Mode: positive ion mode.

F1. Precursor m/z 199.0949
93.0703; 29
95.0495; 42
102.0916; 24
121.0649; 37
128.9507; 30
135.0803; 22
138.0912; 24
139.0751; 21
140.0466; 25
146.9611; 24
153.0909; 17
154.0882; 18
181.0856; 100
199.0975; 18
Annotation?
Assigned ions: 181.0856 C10H13O3+, 121.0649 C8H9O+, 95.0495 C6H7O+, 93.0703 C7H9+. Ion C10H15O4+, likely [M+H]+ of C10H14O4; structure open. Retention 77 s.

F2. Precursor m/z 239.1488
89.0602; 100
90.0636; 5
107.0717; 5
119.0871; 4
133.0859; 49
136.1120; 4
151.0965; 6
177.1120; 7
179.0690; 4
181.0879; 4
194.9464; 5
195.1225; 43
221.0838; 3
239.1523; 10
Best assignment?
Ion formula C10H23O6+; adduct and structure open. May be an in-source fragment. Retention 78 s.

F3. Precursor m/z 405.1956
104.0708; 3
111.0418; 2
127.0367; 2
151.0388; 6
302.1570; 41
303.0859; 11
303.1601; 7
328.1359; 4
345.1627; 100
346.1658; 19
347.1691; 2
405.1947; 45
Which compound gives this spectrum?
Unknown. Retention 81 s.

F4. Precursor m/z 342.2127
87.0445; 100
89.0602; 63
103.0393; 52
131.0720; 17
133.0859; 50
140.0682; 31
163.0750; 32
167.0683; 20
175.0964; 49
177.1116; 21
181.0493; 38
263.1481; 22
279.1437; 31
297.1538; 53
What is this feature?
Fragment formulas: 297.1538 C12H25O8+, 103.0393 C4H7O3+, 89.0602 C4H9O2+, 87.0445 C4H7O2+. Ion C14H32NO8+, likely [M+NH4]+ of C14H28O8; structure open. Retention 83 s.

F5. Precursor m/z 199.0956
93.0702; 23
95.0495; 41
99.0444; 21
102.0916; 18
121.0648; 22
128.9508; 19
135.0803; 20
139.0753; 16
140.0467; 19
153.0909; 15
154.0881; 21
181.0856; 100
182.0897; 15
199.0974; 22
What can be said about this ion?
Assigned ions: 181.0856 C10H13O3+, 135.0803 C9H11O+, 121.0648 C8H9O+, 99.0444 C5H7O2+, 95.0495 C6H7O+, 93.0702 C7H9+. Ion C10H15O4+, likely [M+H]+ of C10H14O4; structure open. Retention 83 s.

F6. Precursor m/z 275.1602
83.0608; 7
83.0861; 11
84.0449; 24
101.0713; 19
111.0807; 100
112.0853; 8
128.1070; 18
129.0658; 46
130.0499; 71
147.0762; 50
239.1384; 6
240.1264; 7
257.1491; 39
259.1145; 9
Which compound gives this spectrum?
Assigned ions: 130.0499 C5H8NO3+, 111.0807 C7H11O+. Ion C12H23N2O5+, likely [M+H]+ of C12H22N2O5; structure open. Retention 83 s.
Structure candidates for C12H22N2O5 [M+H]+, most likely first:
  N(2)-(3-hydroxy-3-methylhexanoyl)-glutamine, CCCC(C)(O)CC(=O)NC(CCC(N)=O)C(=O)O: 30%
  5-amino-2-(3-hydroxyheptanoylamino)-5-oxopentanoic acid, CCCCC(O)CC(=O)NC(CCC(N)=O)C(=O)O (in silico): 3%
  other: 67%

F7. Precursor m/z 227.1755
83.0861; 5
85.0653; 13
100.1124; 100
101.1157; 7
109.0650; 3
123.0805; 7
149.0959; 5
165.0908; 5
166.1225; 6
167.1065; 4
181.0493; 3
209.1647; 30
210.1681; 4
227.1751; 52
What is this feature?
Fragment formulas: 209.1647 C12H21N2O+, 166.1225 C10H16NO+, 149.0959 C10H13O+, 123.0805 C8H11O+, 100.1124 C6H14N+, 85.0653 C5H9O+. Ion formula C12H23N2O2+; adduct and structure open. Retention 84 s.

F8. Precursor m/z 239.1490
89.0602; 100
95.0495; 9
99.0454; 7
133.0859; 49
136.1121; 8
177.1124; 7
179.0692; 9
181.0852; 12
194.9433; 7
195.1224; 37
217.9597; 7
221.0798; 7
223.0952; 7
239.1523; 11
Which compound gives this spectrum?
Assigned ions: 195.1224 C8H19O5+, 95.0495 C6H7O+, 89.0602 C4H9O2+. Ion formula C10H23O6+; adduct and structure open. May be an in-source fragment. Retention 84 s.

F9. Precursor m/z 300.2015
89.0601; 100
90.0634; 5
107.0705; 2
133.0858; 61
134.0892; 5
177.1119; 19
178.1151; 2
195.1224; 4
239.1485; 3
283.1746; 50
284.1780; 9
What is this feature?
C12H26O7, seen as [M+NH4]+; assigned to Hexaethylene glycol, OCCOCCOCCOCCOCCOCCO. Class: Organooxygen compounds. Retention 86 s.
Structure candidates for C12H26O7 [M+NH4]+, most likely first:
  Hexaethylene glycol, OCCOCCOCCOCCOCCOCCO: 94%
  other: 6%

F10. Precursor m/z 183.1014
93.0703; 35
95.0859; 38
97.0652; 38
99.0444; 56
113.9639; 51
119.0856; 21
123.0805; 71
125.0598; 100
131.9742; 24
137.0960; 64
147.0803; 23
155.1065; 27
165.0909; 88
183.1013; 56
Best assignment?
Main product ions: 165.0909 C10H13O2+, 125.0598 C7H9O2+. Ion formula C10H15O3+; adduct and structure open. May be an in-source fragment. Retention 87 s.

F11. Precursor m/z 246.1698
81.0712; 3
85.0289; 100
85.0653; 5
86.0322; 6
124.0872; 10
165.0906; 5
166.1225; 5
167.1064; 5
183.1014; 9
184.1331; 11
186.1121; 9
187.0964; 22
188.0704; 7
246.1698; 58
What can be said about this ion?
Assigned ions: 187.0964 C9H15O4+, 85.0653 C5H9O+, 85.0289 C4H5O2+. C12H23NO4, [M+H]+: CAR 5:0 or an isomer (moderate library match). The spectrum gives chain length, not branching or attachment site. Retention 87 s.

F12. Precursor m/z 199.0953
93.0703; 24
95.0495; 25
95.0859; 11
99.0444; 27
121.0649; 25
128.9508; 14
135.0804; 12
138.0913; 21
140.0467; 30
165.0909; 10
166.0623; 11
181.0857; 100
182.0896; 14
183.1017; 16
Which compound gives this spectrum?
Fragment formulas: 181.0857 C10H13O3+, 99.0444 C5H7O2+, 95.0495 C6H7O+. Ion C10H15O4+, likely [M+H]+ of C10H14O4; structure open. Retention 90 s.

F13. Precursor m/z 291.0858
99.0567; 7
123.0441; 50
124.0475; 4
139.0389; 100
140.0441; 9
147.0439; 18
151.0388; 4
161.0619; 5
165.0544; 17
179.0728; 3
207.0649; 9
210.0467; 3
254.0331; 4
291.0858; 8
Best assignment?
Fragment formulas: 207.0649 C11H11O4+, 165.0544 C9H9O3+, 151.0388 C8H7O3+, 147.0439 C9H7O2+, 139.0389 C7H7O3+, 123.0441 C7H7O2+. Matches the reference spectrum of epicatechin. Formula C15H14O6, ion [M+H]+, structure Oc1cc(O)c2c(c1)OC(c1ccc(O)c(O)c1)C(O)C2. The spectrum does not separate it from 3`,4,4`,5,7-Pentahydroxyflavan (Oc1cc(O)c2c(c1)OC(c1ccc(O)c(O)c1)CC2O). Retention 91 s.

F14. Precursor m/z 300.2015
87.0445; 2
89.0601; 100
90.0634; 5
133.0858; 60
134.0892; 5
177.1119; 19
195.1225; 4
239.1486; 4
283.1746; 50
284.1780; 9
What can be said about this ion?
Peaks explained: 283.1746 C12H27O7+, 89.0601 C4H9O2+. C12H26O7, seen as [M+NH4]+; assigned to Hexaethylene glycol, OCCOCCOCCOCCOCCOCCO. Class: Organooxygen compounds. Retention 92 s.
Structure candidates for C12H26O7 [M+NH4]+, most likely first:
  Hexaethylene glycol, OCCOCCOCCOCCOCCOCCO: 94%
  other: 6%

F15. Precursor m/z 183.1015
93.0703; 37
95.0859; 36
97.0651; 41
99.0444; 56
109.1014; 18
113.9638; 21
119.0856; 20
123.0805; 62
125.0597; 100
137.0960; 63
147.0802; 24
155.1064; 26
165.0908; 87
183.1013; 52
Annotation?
Fragments: 165.0908 C10H13O2+, 125.0597 C7H9O2+. Ion formula C10H15O3+; adduct and structure open. May be an in-source fragment. Retention 92 s.

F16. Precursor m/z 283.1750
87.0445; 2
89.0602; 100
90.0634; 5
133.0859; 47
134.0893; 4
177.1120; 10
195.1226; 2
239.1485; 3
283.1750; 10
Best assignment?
Fragment formulas: 239.1485 C10H23O6+, 89.0602 C4H9O2+. [M+H]+, C12H26O7, C(COCCO)OCCOCCOCCOCCO, Hexaethylene glycol [level 2] Co-elutes with F14, which gives this ion as a fragment: possibly formed in the source. Retention 93 s.

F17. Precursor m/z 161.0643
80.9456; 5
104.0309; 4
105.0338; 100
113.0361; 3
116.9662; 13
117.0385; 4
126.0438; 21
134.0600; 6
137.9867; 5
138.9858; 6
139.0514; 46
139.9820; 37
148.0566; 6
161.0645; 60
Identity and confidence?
Unknown. Retention 95 s.

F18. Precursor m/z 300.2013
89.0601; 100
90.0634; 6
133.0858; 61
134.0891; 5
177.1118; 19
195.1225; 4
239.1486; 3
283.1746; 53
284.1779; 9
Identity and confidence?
Peaks explained: 283.1746 C12H27O7+, 89.0601 C4H9O2+. C12H26O7, seen as [M+NH4]+; assigned to Hexaethylene glycol, OCCOCCOCCOCCOCCOCCO. Class: Organooxygen compounds. Retention 98 s.
Structure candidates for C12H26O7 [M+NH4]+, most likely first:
  Hexaethylene glycol, OCCOCCOCCOCCOCCOCCO: 94%
  other: 6%

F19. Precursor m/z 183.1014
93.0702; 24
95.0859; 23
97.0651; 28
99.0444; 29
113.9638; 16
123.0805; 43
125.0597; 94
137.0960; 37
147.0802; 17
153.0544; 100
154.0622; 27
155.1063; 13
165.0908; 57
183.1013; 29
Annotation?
Peaks explained: 165.0908 C10H13O2+, 153.0544 C8H9O3+, 125.0597 C7H9O2+, 123.0805 C8H11O+. Ion formula C10H15O3+; adduct and structure open. Retention 98 s.

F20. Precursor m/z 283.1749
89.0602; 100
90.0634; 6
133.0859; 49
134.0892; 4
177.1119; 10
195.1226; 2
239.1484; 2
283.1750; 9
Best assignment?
Losses: C4H8O2 (C4H8O2) to 195.1226. Putatively Hexaethylene glycol (C12H26O7, [M+H]+): OCCOCCOCCOCCOCCOCCO Co-elutes with F18, which gives this ion as a fragment: possibly formed in the source. Retention 98 s.

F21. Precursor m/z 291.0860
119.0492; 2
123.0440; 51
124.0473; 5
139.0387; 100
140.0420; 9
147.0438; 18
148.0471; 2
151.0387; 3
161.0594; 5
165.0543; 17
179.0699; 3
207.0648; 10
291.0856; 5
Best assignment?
Main product ions: 139.0387 C7H7O3+, 123.0440 C7H7O2+. epicatechin, C15H14O6, [M+H]+, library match (level 2). SMILES Oc1cc(O)c2c(c1)OC(c1ccc(O)c(O)c1)C(O)C2 Ambiguous: 3`,4,4`,5,7-Pentahydroxyflavan (Oc1cc(O)c2c(c1)OC(c1ccc(O)c(O)c1)CC2O) fits too. Retention 103 s.

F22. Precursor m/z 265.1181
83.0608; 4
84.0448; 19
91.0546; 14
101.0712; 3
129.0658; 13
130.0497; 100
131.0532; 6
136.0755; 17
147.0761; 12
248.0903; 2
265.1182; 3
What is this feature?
Main product ions: 136.0755 C8H10NO+, 130.0497 C5H8NO3+, 84.0448 C4H6NO+. C13H16N2O4, seen as [M+H]+. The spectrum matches Phenylacetylglutamine, NC(=O)CCC(NC(=O)Cc1ccccc1)C(=O)O (MSI level 2). Retention 103 s.

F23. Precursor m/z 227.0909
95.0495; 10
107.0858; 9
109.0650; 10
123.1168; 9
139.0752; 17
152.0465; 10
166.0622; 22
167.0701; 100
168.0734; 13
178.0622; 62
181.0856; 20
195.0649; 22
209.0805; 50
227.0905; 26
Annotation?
Fragments: 209.0805 C11H13O4+, 195.0649 C10H11O4+, 181.0856 C10H13O3+, 167.0701 C9H11O3+. Ion formula C11H15O5+; adduct and structure open. May be an in-source fragment. Retention 107 s.

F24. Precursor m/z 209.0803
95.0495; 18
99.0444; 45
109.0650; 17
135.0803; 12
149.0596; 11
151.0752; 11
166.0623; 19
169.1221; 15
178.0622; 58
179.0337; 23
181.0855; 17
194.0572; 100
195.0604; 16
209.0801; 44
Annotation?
Peaks explained: 179.0337 C9H7O4+, 99.0444 C5H7O2+. Ion formula C11H13O4+; adduct and structure open. May be an in-source fragment. Retention 108 s.

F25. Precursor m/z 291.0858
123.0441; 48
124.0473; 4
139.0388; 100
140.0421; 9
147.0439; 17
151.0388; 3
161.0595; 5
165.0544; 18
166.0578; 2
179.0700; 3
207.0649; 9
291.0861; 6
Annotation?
Level 2: epicatechin | C15H14O6 | [M+H]+ | Oc1cc(O)c2c(c1)OC(c1ccc(O)c(O)c1)C(O)C2 The isomer 3`,4,4`,5,7-Pentahydroxyflavan (Oc1cc(O)c2c(c1)OC(c1ccc(O)c(O)c1)CC2O) fits about as well. Retention 108 s.

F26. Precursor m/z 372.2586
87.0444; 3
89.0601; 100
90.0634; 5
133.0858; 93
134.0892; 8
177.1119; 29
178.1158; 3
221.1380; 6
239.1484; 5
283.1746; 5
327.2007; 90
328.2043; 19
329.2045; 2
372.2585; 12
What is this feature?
Main product ions: 327.2007 C14H31O8+, 89.0601 C4H9O2+. Ion C16H38NO8+, likely [M+NH4]+ of C16H34O8; structure open. Class: Organooxygen compounds. Retention 108 s.
Structure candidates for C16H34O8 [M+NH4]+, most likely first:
  CCOCCOCCOCCOCCOCCOCCOCCO: 20%
  other: 80%

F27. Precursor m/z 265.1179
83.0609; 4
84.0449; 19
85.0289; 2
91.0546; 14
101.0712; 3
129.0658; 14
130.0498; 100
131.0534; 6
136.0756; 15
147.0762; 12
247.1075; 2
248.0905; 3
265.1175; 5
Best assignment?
Fragments: 136.0756 C8H10NO+, 130.0498 C5H8NO3+, 91.0546 C7H7+, 84.0449 C4H6NO+. Phenylacetylglutamine, C13H16N2O4, [M+H]+, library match (level 2). SMILES NC(=O)CCC(NC(=O)Cc1ccccc1)C(=O)O. Retention 109 s.

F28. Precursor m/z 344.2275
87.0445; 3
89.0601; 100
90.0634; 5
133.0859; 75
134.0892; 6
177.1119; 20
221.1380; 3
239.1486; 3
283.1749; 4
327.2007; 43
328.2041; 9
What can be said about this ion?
Peaks explained: 327.2007 C14H31O8+, 89.0601 C4H9O2+. C14H30O8, seen as [M+NH4]+; assigned to heptaethylene glycol, OCCOCCOCCOCCOCCOCCOCCO. Class: Organooxygen compounds. Retention 111 s.
Structure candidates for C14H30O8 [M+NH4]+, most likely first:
  heptaethylene glycol, OCCOCCOCCOCCOCCOCCOCCO: 96%
  other: 4%

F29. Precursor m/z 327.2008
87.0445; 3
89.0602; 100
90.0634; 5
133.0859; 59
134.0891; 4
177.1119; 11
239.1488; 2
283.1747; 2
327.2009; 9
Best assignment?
Ion formula C14H31O8+; adduct and structure open. Retention 112 s.

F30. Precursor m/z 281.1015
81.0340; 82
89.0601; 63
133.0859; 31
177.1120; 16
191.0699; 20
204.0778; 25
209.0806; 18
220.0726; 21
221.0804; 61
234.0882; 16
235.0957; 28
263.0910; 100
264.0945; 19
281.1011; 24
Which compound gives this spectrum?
Main product ions: 263.0910 C14H15O5+, 235.0957 C13H15O4+, 221.0804 C12H13O4+, 191.0699 C11H11O3+, 89.0601 C4H9O2+, 81.0340 C5H5O+. Ion formula C14H17O6+; adduct and structure open. Retention 112 s.

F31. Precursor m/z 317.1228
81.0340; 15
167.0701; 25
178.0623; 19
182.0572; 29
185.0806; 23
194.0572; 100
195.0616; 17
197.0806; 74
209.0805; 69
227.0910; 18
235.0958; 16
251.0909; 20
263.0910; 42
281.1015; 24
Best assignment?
Fragment formulas: 281.1015 C14H17O6+, 263.0910 C14H15O5+, 209.0805 C11H13O4+, 197.0806 C10H13O4+, 185.0806 C9H13O4+, 167.0701 C9H11O3+. Ion C14H21O8+, likely [M+H]+ of C14H20O8; structure open. Retention 112 s.

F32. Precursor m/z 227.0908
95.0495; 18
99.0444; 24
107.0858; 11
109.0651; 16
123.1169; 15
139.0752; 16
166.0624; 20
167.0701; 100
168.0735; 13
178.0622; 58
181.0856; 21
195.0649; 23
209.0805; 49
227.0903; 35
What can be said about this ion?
Peaks explained: 209.0805 C11H13O4+, 167.0701 C9H11O3+. Ion formula C11H15O5+; adduct and structure open. May be an in-source fragment. Retention 113 s.

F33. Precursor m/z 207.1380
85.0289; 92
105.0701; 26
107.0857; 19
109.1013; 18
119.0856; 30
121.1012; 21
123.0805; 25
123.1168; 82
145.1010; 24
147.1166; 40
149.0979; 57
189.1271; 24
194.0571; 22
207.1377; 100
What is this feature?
Fragment formulas: 147.1166 C11H15+, 123.1168 C9H15+, 119.0856 C9H11+, 85.0289 C4H5O2+. Ion formula C13H19O2+; adduct and structure open. Retention 115 s.
Structure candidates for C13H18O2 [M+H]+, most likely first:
  CC1=C(C(=O)C=CCO)C(C)(C)CC=C1: 16%
  CC(=O)C=C(O)C1=C(C)C=CCC1(C)C: 9%
  other: 75%

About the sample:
Source given for the study: environmental samples
Instrument: Q Exactive
Preparation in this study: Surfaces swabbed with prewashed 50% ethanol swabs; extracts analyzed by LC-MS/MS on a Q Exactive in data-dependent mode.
Extract: 50% ethanol swab
Setting: roommates apartment
Material: surface swab
Project: MS Human Habitat Group 4
